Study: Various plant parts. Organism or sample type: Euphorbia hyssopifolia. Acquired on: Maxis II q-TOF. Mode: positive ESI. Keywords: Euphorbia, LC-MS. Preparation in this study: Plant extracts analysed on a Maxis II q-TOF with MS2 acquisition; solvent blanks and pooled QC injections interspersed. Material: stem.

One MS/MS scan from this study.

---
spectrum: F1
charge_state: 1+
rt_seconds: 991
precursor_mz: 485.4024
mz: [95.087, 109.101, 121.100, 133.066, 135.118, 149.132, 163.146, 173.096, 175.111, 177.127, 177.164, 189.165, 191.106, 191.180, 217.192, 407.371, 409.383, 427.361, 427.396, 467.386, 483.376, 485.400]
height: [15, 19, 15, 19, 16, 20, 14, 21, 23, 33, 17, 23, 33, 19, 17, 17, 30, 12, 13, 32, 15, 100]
label: ["C7H11+", "C8H13+", null, "C9H9O+", "C10H15+", null, null, "C12H13O+", "C12H15O+", "C12H17O+", "C13H21+", "C14H21+", "C12H15O2+", "C14H23+", null, "C30H47+ loss of C2H6O3", "C30H49+ loss of C2H4O3", "C29H47O2+ loss of C3H6O", "C30H51O+ loss of C2H2O2", "C32H51O2+ loss of H2O", null, "precursor"]
ID: Ion formula C32H53O3+; adduct and structure open. Likely class: Prenol lipids.
